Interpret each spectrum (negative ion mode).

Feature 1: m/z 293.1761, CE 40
221.1546 (999, C14H21O2-), 236.1052 (723, C13H16O4-•), 293.1773 (588, C17H25O4- (precursor)), 220.1463 (505, C14H20O2-•), 193.1594 (460, C13H21O-), 136.0885 (264, C9H12O-•), 192.1157 (234, C12H16O2-•), 96.9592 (181), 249.1862 (152, C16H25O2-), 205.1235 (64, C13H17O2-), 177.0911 (57, C11H13O2-), 71.0127 (51), 221.1796 (44), 59.9570 (35), 225.1560 (35), 210.8295 (34), 64.0747 (32), 137.1253 (31)
The ion is best explained as C17H25O4-. Retention time: 3.8 min.

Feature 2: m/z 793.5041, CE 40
279.2331 (999, C18H31O2-), 303.2326 (805, C20H31O2-), 301.7925 (706), 281.2484 (426, C18H33O2-), 793.5024 (380, C44H74O10P- (precursor)), 253.2159 (248), 277.2158 (158), 301.2189 (157), 305.2483 (147, C20H33O2-), 156.8177 (147)
Ion C44H74O10P-, likely [M-H]- of C44H75O10P; structure open. Likely class: Glycerophospholipids. (p = 0.94). Retention time: 3.9 min.

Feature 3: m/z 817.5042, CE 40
279.2328 (999, C18H31O2-), 327.2331 (454, C22H31O2-), 817.5029 (210, C46H74O10P- (precursor)), 283.2422 (137, C21H31-), 152.9954 (85, C3H6O5P-), 78.9581 (82, O3P-), 59.0128 (54), 303.2321 (45, C20H31O2-), 301.7797 (40), 279.2678 (39), 60.9088 (27), 355.0162 (27)
Level 3: PG 18:2_22:6 | C46H75O10P | [M-H]-. Retention time: 3.9 min.

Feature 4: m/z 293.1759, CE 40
221.1544 (999, C14H21O2-), 236.1053 (635, C13H16O4-•), 220.1468 (478, C14H20O2-•), 293.1769 (475, C17H25O4- (precursor)), 193.1593 (416, C13H21O-), 136.0883 (174, C9H12O-•), 192.1145 (170, C12H16O2-•), 96.9590 (154), 249.1854 (137, C16H25O2-), 205.1231 (63, C13H17O2-), 71.0126 (62), 177.0910 (56, C11H13O2-), 116.9600 (32), 79.9568 (28)
Formula only (level 4): ion C17H25O4-; adduct uncertain. Retention time: 3.9 min.

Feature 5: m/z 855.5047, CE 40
78.9577 (999), 855.5107 (953, C45H76O13P- (precursor)), 301.7867 (619), 253.2181 (429), 241.0119 (339, C6H10O8P-), 61.9872 (312), 96.9684 (306), 152.9950 (228, C3H6O5P-), 303.2334 (209, C20H31O2-), 279.2327 (186, C18H31O2-), 812.1570 (185), 646.7094 (171), 259.0797 (153), 85.8818 (149), 222.9999 (148)
Lipid: PI 16:1_20:4 (C45H77O13P, [M-H]-). Retention time: 3.9 min.

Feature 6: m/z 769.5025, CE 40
279.2330 (999, C18H31O2-), 253.2165 (238, C16H29O2-), 769.5037 (215, C42H74O10P- (precursor)), 305.2482 (176, C20H33O2-), 301.7891 (129), 213.2087 (75), 388.3925 (71), 162.1113 (66), 533.3179 (63), 280.9758 (53)
Ion C42H74O10P-, likely [M-H]- of C42H75O10P; structure open. Likely class: Glycerophospholipids. (p = 0.93). Retention time: 3.9 min.

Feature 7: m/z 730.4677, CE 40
78.9578 (999), 643.4367 (865), 152.9953 (754, C3H6O5P-), 253.2176 (638, C16H29O2-), 281.2501 (625), 301.7865 (372), 389.2101 (291, C19H34O6P-), 61.9871 (281), 533.9025 (249), 104.8851 (249), 421.1154 (199)
Level 3: PS 16:1_16:1 | C38H70NO10P | [M-H]-. Retention time: 3.9 min.

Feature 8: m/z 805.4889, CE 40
805.4879 (999, C41H74O13P- (precursor)), 78.9578 (721), 267.2335 (616, C17H31O2-), 253.2181 (484), 281.2479 (391, C18H33O2-), 241.0117 (364, C6H10O8P-), 152.9943 (332), 225.1860 (285, C14H25O2-), 301.8056 (255), 327.2326 (237, C22H31O2-), 96.9684 (208), 301.7629 (96), 584.8917 (67)
[M-H]- of PI 32:2, C41H75O13P (rule-based lipid annotation). Only the total of carbons and double bonds is known. Retention time: 3.9 min.

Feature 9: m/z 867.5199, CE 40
329.2493 (999), 327.2327 (755, C22H31O2-), 283.2424 (245, C21H31-), 301.7897 (176), 285.2584 (158, C21H33-), 78.9579 (134), 152.9947 (113, C3H6O5P-), 524.6227 (98)
Fragments are those of a phosphatidylglycerol (or its isomer BMP). Mass fits PG 22:5_22:6, C50H77O10P, as [M-H]-. Double-bond positions are not determined. Retention time: 3.9 min.

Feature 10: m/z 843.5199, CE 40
305.2486 (999, C20H33O2-), 327.2328 (486, C22H31O2-), 843.5165 (218, C48H76O10P- (precursor)), 283.2431 (140, C21H31-), 301.7911 (100), 78.9581 (95, O3P-), 152.9951 (67, C3H6O5P-), 404.1974 (46), 311.0420 (42), 168.8368 (42), 91.8721 (41)
PG 20:3_22:6, C48H77O10P, [M-H]-; phosphatidylglycerol (or its isomer BMP) by its class-specific fragments. Retention time: 3.9 min.

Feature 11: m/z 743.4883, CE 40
279.2327 (999, C18H31O2-), 253.2171 (967, C16H29O2-), 743.4870 (465, C40H72O10P- (precursor)), 251.2020 (323, C16H27O2-), 281.2489 (289, C18H33O2-), 301.8072 (122), 152.9944 (97), 301.7671 (79), 255.2328 (73, C16H31O2-), 227.2018 (53, C14H27O2-), 59.0126 (51), 675.1573 (50), 381.9427 (47), 199.9195 (44), 70.9785 (43), 87.1018 (42)
PG 16:1_18:2, C40H73O10P, [M-H]-; phosphatidylglycerol (or its isomer BMP) by its class-specific fragments. Retention time: 4.0 min.

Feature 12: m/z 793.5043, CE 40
253.2170 (999, C16H29O2-), 329.2488 (578, C22H33O2-), 279.2332 (565, C18H31O2-), 793.5065 (415, C44H74O10P- (precursor)), 303.2327 (348, C20H31O2-), 281.2480 (156, C18H33O2-), 78.9579 (108), 59.0124 (100), 152.9951 (93, C3H6O5P-), 285.2578 (89, C21H33-), 301.7754 (82), 301.2171 (48, C20H29O2-), 301.8090 (47), 311.0642 (46), 598.3865 (42), 253.2392 (27)
Fragments are those of a phosphatidylglycerol (or its isomer BMP). Mass fits PG 38:6, C44H75O10P, as [M-H]-. Sum composition; the individual chains are not resolved. Retention time: 4.0 min.

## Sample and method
Species: Homo sapiens
Acquired on: Thermo Q Exactive HF hybrid Orbitrap
Treatment: mock infection (DMEM only)
Material: A549 cells
Time: 4 days
Strain: A549
Study: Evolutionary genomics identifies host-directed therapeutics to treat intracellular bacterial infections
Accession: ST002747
